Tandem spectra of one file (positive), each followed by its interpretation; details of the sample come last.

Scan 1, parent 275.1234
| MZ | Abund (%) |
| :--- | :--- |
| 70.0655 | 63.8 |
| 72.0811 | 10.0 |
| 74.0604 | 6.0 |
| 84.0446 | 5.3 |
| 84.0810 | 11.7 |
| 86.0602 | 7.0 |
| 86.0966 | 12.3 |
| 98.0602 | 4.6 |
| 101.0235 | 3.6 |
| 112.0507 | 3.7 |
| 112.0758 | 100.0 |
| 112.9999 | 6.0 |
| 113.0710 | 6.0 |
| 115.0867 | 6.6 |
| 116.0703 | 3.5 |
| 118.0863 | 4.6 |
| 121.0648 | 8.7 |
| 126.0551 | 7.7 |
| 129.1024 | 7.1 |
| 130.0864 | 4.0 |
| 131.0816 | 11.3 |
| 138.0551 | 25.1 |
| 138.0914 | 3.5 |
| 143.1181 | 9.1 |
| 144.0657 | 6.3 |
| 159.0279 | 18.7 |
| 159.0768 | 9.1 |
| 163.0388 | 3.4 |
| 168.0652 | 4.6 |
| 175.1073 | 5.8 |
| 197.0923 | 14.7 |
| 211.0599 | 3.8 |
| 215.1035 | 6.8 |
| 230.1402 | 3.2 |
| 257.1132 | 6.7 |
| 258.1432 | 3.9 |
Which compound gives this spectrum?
C11H19N2O6+; most likely C11H18N2O6 as [M+H]+. No structure assigned. Class: Carboxylic acids and derivatives. (p = 0.95). Eluted at 0.4 min.
Peaks:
- 70.0655 C4H8N+
- 72.0811 C4H10N+
- 74.0604 C3H8NO+
- 84.0446 C4H6NO+
- 84.0810 C5H10N+
- 86.0602 C4H8NO+
- 86.0966 C5H12N+
- 98.0602 C5H8NO+
- 112.0758 C6H10NO+
- 113.0710 C5H9N2O+
- 115.0867 C5H11N2O+
- 118.0863 C5H12NO2+
- 121.0648 C8H9O+
- 126.0551 C6H8NO2+
- 129.1024 C6H13N2O+
- 130.0864 C6H12NO2+
- 131.0816 C5H11N2O2+
- 138.0551 C7H8NO2+
- 143.1181 C7H15N2O+
- 144.0657 C6H10NO3+
- 159.0279 C6H7O5+
- 159.0768 C6H11N2O3+
- 168.0652 C8H10NO3+
- 175.1073 C7H15N2O3+
- 197.0923 C9H13N2O3+ (loss of C2H6O3)
- 215.1035 C9H15N2O4+ (loss of C2H4O2)
- 257.1132 C11H17N2O5+ (loss of H2O)
Structure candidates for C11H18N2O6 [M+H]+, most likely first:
- CC(=O)NCCCC(NC(=O)CCC(=O)O)C(=O)O (in silico) 0.11
- CC(=O)NC(CCCNC(=O)CCC(=O)O)C(=O)O (in silico) 0.06
- none of these 0.83

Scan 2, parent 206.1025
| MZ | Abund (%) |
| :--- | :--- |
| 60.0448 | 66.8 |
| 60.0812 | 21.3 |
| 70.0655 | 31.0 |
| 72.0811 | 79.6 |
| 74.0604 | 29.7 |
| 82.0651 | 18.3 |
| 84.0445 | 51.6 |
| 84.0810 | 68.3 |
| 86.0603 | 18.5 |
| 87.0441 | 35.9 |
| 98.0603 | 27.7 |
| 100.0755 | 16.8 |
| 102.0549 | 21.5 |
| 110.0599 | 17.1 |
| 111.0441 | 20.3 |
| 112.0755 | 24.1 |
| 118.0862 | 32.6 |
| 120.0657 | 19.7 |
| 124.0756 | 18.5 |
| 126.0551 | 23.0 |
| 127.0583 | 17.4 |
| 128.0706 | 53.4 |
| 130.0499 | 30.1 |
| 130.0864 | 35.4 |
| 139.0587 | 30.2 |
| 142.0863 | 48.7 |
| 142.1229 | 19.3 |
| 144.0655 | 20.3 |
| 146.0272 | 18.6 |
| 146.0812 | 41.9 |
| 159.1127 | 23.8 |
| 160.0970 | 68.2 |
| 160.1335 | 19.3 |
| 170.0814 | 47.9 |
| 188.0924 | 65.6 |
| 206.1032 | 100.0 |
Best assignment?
C8H16NO5+; most likely C8H15NO5 as [M+H]+. No structure assigned. (p = 0.86). Eluted at 0.3 min.
Peaks:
- 60.0448 C2H6NO+
- 60.0812 C3H10N+
- 70.0655 C4H8N+
- 72.0811 C4H10N+
- 74.0604 C3H8NO+
- 82.0651 C5H8N+
- 84.0445 C4H6NO+
- 84.0810 C5H10N+
- 86.0603 C4H8NO+
- 87.0441 C4H7O2+
- 98.0603 C5H8NO+
- 100.0755 C5H10NO+
- 102.0549 C4H8NO2+
- 110.0599 C6H8NO+ (loss of C2H8O4)
- 111.0441 C6H7O2+ (loss of C2H9NO3)
- 112.0755 C6H10NO+ (loss of C2H6O4)
- 118.0862 C5H12NO2+ (loss of C3H4O3)
- 120.0657 C4H10NO3+ (loss of C4H6O2)
- 124.0756 C7H10NO+ (loss of CH6O4)
- 126.0551 C6H8NO2+ (loss of C2H8O3)
- 128.0706 C6H10NO2+ (loss of C2H6O3)
- 130.0499 C5H8NO3+ (loss of C3H8O2)
- 130.0864 C6H12NO2+ (loss of C2H4O3)
- 142.0863 C7H12NO2+ (loss of CH2O2 + H2O)
- 144.0655 C6H10NO3+ (loss of C2H6O2)
- 146.0812 C6H12NO3+ (loss of C2H4O2)
- 160.0970 C7H14NO3+ (loss of CH2O2)
- 170.0814 C8H12NO3+ (loss of 2 H2O)
- 188.0924 C8H14NO4+ (loss of H2O)
- 206.1032 precursor

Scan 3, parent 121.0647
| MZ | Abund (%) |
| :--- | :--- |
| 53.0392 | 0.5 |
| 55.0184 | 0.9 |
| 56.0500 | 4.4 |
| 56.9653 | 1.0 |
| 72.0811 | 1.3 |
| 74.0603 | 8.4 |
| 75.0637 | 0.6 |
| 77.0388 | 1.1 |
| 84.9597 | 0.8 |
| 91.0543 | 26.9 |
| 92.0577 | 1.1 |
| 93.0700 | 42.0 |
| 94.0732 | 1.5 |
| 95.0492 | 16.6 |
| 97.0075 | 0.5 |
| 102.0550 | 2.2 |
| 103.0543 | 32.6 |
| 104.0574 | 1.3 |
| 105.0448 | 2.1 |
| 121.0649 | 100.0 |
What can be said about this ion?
Composition C8H9O+; not identified further. (p = 1.00). Eluted at 0.3 min.
Peaks:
- 91.0543 C7H7+ (loss of CH2O)
- 93.0700 C7H9+ (loss of CO)
- 95.0492 C6H7O+ (loss of C2H2)
- 103.0543 C8H7+ (loss of H2O)
- 121.0649 precursor

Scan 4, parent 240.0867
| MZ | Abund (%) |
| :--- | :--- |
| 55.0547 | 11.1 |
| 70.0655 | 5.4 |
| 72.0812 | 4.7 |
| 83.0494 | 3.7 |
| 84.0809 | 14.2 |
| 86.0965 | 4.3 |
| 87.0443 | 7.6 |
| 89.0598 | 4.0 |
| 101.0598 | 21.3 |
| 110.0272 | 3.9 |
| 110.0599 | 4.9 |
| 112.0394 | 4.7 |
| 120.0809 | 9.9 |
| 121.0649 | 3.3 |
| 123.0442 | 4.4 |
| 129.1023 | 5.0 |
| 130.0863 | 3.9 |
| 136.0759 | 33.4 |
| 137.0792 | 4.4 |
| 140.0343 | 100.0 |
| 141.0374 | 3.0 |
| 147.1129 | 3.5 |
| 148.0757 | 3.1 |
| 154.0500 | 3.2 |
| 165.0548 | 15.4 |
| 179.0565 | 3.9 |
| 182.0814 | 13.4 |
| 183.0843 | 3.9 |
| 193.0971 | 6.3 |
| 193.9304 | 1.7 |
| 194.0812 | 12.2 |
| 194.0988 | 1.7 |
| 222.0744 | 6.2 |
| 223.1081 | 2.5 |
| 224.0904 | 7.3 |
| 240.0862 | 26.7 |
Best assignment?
C11H14NO5+; most likely C11H13NO5 as [M+H]+. No structure assigned. Class: Pyridines and derivatives. (p = 0.93). Eluted at 0.4 min.
Peaks:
- 55.0547 C4H7+
- 70.0655 C4H8N+
- 72.0812 C4H10N+
- 84.0809 C5H10N+
- 87.0443 C4H7O2+
- 101.0598 C5H9O2+
- 110.0599 C6H8NO+
- 112.0394 C5H6NO2+
- 120.0809 C8H10N+
- 123.0442 C7H7O2+
- 136.0759 C8H10NO+
- 140.0343 C6H6NO3+
- 165.0548 C9H9O3+ (loss of C2H5NO2)
- 182.0814 C9H12NO3+ (loss of C2H2O2)
- 194.0812 C10H12NO3+ (loss of CH2O2)
- 240.0862 precursor

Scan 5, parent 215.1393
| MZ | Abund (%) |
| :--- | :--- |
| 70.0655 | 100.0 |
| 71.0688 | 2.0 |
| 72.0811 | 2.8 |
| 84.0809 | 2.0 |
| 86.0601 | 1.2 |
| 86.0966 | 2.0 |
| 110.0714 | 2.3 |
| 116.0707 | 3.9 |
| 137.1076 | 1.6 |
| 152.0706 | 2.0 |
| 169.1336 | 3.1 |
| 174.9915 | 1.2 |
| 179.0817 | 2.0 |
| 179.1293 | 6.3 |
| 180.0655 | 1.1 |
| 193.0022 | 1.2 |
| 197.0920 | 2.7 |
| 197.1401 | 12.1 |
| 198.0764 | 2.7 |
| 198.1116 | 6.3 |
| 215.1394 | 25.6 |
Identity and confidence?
C10H19N2O3+; most likely C10H18N2O3 as [M+H]+. No structure assigned. Class: Carboxylic acids and derivatives. (p = 0.99). Eluted at 0.4 min.
Peaks:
- 70.0655 C4H8N+
- 198.1116 C10H16NO3+ (loss of NH3)
- 215.1394 precursor
Structure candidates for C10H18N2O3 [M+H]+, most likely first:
- H-Pro-Val-OH, CC(C)C(NC(=O)C1CCCN1)C(=O)O 0.24
- none of these 0.76
